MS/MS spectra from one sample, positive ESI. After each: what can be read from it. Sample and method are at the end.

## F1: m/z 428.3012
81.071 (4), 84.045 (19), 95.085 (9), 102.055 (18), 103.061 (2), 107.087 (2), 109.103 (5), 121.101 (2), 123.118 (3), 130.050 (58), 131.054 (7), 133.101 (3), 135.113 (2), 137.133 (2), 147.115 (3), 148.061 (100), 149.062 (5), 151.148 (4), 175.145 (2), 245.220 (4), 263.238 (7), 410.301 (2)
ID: Likely formula C23H41NO6 ([M+H]+, ion C23H42NO6+). Likely class: Carboxylic acids and derivatives. Retention time: 6.4 min.
Fragment ions: m/z 263.238 C18H31O+; m/z 148.061 C5H10NO4+; m/z 130.050 C5H8NO3+; m/z 102.055 C4H8NO2+; m/z 95.085 C7H11+; m/z 84.045 C4H6NO+

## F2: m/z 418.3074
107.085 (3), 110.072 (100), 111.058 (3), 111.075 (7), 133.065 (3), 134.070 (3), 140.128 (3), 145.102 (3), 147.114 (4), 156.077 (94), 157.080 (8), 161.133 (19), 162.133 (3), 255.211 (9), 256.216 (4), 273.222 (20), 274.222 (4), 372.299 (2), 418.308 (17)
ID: Likely formula C24H39N3O3 ([M+H]+, ion C24H40N3O3+). Likely class: Carboxylic acids and derivatives. Retention time: 6.6 min.
Fragment ions: m/z 418.308 precursor; m/z 273.222 C19H29O+; m/z 255.211 C19H27+; m/z 161.133 C12H17+; m/z 156.077 C6H10N3O2+; m/z 110.072 C5H8N3+

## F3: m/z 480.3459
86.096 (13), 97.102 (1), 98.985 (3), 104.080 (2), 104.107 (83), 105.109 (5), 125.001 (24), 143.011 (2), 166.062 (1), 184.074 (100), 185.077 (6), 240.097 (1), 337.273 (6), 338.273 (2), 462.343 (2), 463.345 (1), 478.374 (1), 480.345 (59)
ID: Likely formula C24H50NO6P ([M+H]+, ion C24H51NO6P+). Likely class: Glycerophospholipids. Retention time: 6.8 min.
Fragment ions: m/z 480.345 precursor; m/z 337.273 C21H37O3+; m/z 184.074 C5H15NO4P+; m/z 125.001 C2H6O4P+; m/z 104.107 C5H14NO+; m/z 86.096 C5H12N+

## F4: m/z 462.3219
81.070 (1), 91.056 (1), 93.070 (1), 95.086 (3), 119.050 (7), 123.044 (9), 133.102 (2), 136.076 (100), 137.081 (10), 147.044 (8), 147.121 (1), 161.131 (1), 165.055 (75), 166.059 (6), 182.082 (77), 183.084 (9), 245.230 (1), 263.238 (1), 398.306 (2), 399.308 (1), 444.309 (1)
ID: The ion is C27H44NO5+. Likely class: Carboxylic acids and derivatives. Retention time: 6.8 min.
Fragment ions: m/z 182.082 C9H12NO3+; m/z 165.055 C9H9O3+; m/z 147.044 C9H7O2+; m/z 136.076 C8H10NO+; m/z 123.044 C7H7O2+; m/z 119.050 C8H7O+

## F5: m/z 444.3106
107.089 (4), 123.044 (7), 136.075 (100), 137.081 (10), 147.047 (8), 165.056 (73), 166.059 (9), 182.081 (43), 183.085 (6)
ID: FA 18:2 amide of tyrosine, C27H41NO4, [M+H]+ (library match). Double-bond position and branching are not determined. (N-acyl amide). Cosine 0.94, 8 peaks. Retention time: 6.8 min.
Fragment ions: m/z 182.081 C9H12NO3+; m/z 165.056 C9H9O3+; m/z 136.075 C8H10NO+; m/z 123.044 C7H7O2+

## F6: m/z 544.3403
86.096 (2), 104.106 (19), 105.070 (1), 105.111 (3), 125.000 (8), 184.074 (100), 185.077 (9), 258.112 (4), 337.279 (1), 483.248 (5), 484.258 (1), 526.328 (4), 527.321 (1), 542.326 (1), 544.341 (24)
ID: Level 3: LPC 20:4 | C28H50NO7P | [M+H]+. Retention time: 6.8 min.
Fragment ions: m/z 544.341 precursor; m/z 258.112 C15H16NO3+; m/z 184.074 C5H15NO4P+; m/z 125.000 C2H6O4P+; m/z 104.106 C5H14NO+

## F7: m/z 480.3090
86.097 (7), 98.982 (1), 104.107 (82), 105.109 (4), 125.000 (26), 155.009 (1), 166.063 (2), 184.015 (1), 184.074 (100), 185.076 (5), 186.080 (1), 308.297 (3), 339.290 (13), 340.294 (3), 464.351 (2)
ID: The ion is C23H47NO7P+. Likely class: Glycerophospholipids. Retention time: 7.2 min.
Fragment ions: m/z 339.290 C21H39O3+; m/z 184.074 C5H15NO4P+; m/z 125.000 C2H6O4P+; m/z 104.107 C5H14NO+; m/z 86.097 C5H12N+

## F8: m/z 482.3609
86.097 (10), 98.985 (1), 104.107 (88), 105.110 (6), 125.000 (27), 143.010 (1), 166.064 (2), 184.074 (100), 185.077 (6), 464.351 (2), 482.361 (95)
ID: Lipid LPC O-16:0 (C24H52NO6P, [M+H]+); chains and positions are not fixed. Retention time: 7.2 min.
Fragment ions: m/z 482.361 precursor; m/z 184.074 C5H15NO4P+; m/z 125.000 C2H6O4P+; m/z 104.107 C5H14NO+; m/z 86.097 C5H12N+

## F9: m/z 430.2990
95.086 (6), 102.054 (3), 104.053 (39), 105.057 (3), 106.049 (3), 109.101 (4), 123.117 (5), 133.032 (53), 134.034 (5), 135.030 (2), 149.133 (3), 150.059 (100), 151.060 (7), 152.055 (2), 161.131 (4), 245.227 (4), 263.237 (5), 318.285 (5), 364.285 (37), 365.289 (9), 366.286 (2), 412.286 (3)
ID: Likely formula C23H43NO4S ([M+H]+, ion C23H44NO4S+). Likely class: Carboxylic acids and derivatives. Retention time: 7.2 min.
Fragment ions: m/z 364.285 C22H38NO3+ (loss of CH6OS); m/z 263.237 C18H31O+; m/z 150.059 C5H12NO2S+; m/z 133.032 C5H9O2S+; m/z 123.117 C9H15+; m/z 104.053 C4H10NS+; m/z 95.086 C7H11+

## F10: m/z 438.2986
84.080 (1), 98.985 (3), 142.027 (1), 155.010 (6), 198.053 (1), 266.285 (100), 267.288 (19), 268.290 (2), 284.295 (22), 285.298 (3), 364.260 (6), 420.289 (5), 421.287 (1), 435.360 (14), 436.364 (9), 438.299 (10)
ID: Likely formula C21H44NO6P ([M+H]+, ion C21H45NO6P+). Likely class: Glycerophospholipids. Retention time: 7.2 min.
Fragment ions: m/z 438.299 precursor; m/z 420.289 C21H43NO5P+ (loss of H2O); m/z 364.260 C18H39NO4P+ (loss of C3H6O2); m/z 284.295 C18H38NO+; m/z 266.285 C18H36N+; m/z 155.010 C3H8O5P+

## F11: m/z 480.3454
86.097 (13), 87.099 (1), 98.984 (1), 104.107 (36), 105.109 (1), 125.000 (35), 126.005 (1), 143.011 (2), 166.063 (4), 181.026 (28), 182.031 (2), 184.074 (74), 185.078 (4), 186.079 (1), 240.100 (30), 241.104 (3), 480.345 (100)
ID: The ion is C24H51NO6P+. Likely class: Glycerophospholipids. Retention time: 7.3 min.
Fragment ions: m/z 480.345 precursor; m/z 240.100 C8H19NO5P+; m/z 184.074 C5H15NO4P+; m/z 181.026 C5H10O5P+; m/z 166.063 C5H13NO3P+; m/z 125.000 C2H6O4P+; m/z 104.107 C5H14NO+; m/z 86.097 C5H12N+

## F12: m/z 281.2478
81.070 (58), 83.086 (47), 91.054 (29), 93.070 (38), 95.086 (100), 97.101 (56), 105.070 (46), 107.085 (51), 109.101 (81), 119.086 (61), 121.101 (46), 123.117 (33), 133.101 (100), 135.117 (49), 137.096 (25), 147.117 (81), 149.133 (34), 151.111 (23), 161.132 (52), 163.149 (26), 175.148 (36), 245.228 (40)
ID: The ion is C18H33O2+. Likely class: Fatty Acyls. Retention time: 7.3 min.
Fragment ions: m/z 245.228 C18H29+ (loss of 2 H2O); m/z 163.149 C12H19+; m/z 151.111 C10H15O+; m/z 149.133 C11H17+; m/z 147.117 C11H15+; m/z 137.096 C9H13O+; m/z 135.117 C10H15+; m/z 133.101 C10H13+; m/z 123.117 C9H15+; m/z 121.101 C9H13+; m/z 119.086 C9H11+; m/z 109.101 C8H13+; m/z 107.085 C8H11+; m/z 105.070 C8H9+; m/z 97.101 C7H13+; m/z 95.086 C7H11+; m/z 93.070 C7H9+; m/z 91.054 C7H7+; m/z 83.086 C6H11+; m/z 81.070 C6H9+

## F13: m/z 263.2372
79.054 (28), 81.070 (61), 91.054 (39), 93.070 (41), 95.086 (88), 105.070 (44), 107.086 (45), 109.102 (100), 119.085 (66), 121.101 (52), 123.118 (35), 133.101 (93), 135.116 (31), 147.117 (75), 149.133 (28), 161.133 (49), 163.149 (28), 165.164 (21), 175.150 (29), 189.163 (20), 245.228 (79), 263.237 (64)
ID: The ion is C18H31O+. Likely class: Fatty Acyls. Retention time: 7.3 min.
Fragment ions: m/z 263.237 precursor; m/z 245.228 C18H29+ (loss of H2O); m/z 189.163 C14H21+ (loss of C4H10O); m/z 165.164 C12H21+ (loss of C6H10O); m/z 163.149 C12H19+; m/z 161.133 C12H17+; m/z 149.133 C11H17+; m/z 147.117 C11H15+; m/z 133.101 C10H13+; m/z 123.118 C9H15+; m/z 121.101 C9H13+; m/z 119.085 C9H11+; m/z 109.102 C8H13+; m/z 107.086 C8H11+; m/z 105.070 C8H9+; m/z 95.086 C7H11+; m/z 93.070 C7H9+; m/z 91.054 C7H7+; m/z 81.070 C6H9+; m/z 79.054 C6H7+

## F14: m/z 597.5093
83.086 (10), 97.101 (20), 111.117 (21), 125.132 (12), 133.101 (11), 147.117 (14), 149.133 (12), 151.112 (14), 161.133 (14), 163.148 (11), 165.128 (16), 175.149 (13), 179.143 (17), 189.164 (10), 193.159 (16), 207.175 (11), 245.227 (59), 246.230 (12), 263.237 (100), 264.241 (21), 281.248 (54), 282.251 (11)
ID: The ion is C36H69O6+. Likely class: Fatty Acyls. Retention time: 7.3 min.
Fragment ions: m/z 281.248 C18H33O2+; m/z 263.237 C18H31O+; m/z 245.227 C18H29+; m/z 207.175 C14H23O+; m/z 193.159 C13H21O+; m/z 189.164 C14H21+; m/z 179.143 C12H19O+; m/z 175.149 C13H19+; m/z 165.128 C11H17O+; m/z 163.148 C12H19+; m/z 161.133 C12H17+; m/z 151.112 C10H15O+; m/z 149.133 C11H17+; m/z 147.117 C11H15+; m/z 133.101 C10H13+; m/z 125.132 C9H17+; m/z 111.117 C8H15+; m/z 97.101 C7H13+; m/z 83.086 C6H11+

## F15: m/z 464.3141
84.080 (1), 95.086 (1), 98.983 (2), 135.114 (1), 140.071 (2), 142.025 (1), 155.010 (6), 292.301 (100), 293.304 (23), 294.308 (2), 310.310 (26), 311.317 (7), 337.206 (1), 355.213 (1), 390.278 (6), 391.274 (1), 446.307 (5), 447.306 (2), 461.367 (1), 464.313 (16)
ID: Likely formula C23H46NO6P ([M+H]+, ion C23H47NO6P+). Likely class: Glycerophospholipids. Retention time: 7.4 min.
Chance of each structure for C23H46NO6P [M+H]+: CCCCCC=CCC=CCCCCCCCCNCCOP(=O)(O)OCC(O)CO (in silico): 0.14; other: 0.86
Fragment ions: m/z 464.313 precursor; m/z 390.278 C20H41NO4P+ (loss of C3H6O2); m/z 310.310 C20H40NO+; m/z 292.301 C20H38N+; m/z 155.010 C3H8O5P+

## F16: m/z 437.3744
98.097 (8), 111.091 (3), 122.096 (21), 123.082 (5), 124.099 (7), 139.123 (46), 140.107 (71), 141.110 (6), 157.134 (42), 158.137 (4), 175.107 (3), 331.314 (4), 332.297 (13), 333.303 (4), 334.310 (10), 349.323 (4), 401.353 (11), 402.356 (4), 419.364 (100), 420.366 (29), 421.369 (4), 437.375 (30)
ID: Ion formula probably C26H49N2O3+. Retention time: 7.4 min.
Fragment ions: m/z 437.375 precursor; m/z 419.364 C26H47N2O2+ (loss of H2O); m/z 401.353 C26H45N2O+ (loss of 2 H2O); m/z 334.310 C22H40NO+; m/z 157.134 C8H17N2O+; m/z 140.107 C8H14NO+; m/z 139.123 C8H15N2+; m/z 123.082 C8H11O+; m/z 122.096 C8H12N+; m/z 98.097 C6H12N+

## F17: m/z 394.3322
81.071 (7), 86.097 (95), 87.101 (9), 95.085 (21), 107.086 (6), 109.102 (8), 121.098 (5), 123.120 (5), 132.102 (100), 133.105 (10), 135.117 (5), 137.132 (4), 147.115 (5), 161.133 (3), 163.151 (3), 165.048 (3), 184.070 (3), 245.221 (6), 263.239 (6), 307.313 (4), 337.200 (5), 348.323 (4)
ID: The ion is C24H44NO3+. Another ion of the same compound would help confirm this. Retention time: 7.5 min.
Fragment ions: m/z 137.132 C10H17+; m/z 135.117 C10H15+; m/z 132.102 C6H14NO2+; m/z 107.086 C8H11+; m/z 95.085 C7H11+; m/z 86.097 C5H12N+; m/z 81.071 C6H9+

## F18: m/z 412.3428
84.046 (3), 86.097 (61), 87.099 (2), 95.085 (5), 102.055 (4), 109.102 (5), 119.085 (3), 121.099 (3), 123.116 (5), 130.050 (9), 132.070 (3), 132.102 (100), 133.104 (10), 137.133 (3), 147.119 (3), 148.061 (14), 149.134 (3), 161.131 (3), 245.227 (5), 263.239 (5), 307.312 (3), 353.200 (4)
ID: The ion is C24H46NO4+. Likely class: Carboxylic acids and derivatives. Retention time: 7.5 min.
Fragment ions: m/z 148.061 C5H10NO4+; m/z 132.102 C6H14NO2+; m/z 130.050 C5H8NO3+; m/z 123.116 C9H15+; m/z 109.102 C8H13+; m/z 95.085 C7H11+; m/z 86.097 C5H12N+

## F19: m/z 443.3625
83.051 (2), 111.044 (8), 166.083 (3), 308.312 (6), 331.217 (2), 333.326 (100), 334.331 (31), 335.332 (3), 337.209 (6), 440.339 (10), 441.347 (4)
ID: Unknown. Retention time: 7.6 min.

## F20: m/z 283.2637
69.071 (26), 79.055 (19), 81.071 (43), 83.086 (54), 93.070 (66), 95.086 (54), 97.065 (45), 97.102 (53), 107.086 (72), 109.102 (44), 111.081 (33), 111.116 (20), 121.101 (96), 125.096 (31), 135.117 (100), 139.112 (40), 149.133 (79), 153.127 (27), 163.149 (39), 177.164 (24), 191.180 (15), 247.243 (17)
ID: The ion is C18H35O2+. Likely class: Fatty Acyls. Retention time: 7.7 min.
Fragment ions: m/z 247.243 C18H31+ (loss of 2 H2O); m/z 153.127 C10H17O+; m/z 149.133 C11H17+; m/z 139.112 C9H15O+; m/z 135.117 C10H15+; m/z 125.096 C8H13O+; m/z 121.101 C9H13+; m/z 111.116 C8H15+; m/z 111.081 C7H11O+; m/z 109.102 C8H13+; m/z 107.086 C8H11+; m/z 97.102 C7H13+; m/z 97.065 C6H9O+; m/z 95.086 C7H11+; m/z 93.070 C7H9+; m/z 83.086 C6H11+; m/z 81.071 C6H9+; m/z 79.055 C6H7+; m/z 69.071 C5H9+

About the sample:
Source given for the study: food metagenome
MS platform: maXis
Study design: Untargeted LC-MS/MS metabolomics of a plate of diverse complex food samples from the Global FoodOmics project. Each run is a different food item extracted with ethanol; no treatment comparison is designed.
Preparation in this study: Standard ethanol extraction of food; C18 reversed-phase UHPLC, Bruker maXis Impact, positive polarity LC-MS/MS.
Sample: method: C18 RP-UHPLC, positive polarity, maXis Impact; material: food; extract: ethanol
Project: GFOP - Food - Plate9 complex
Accession: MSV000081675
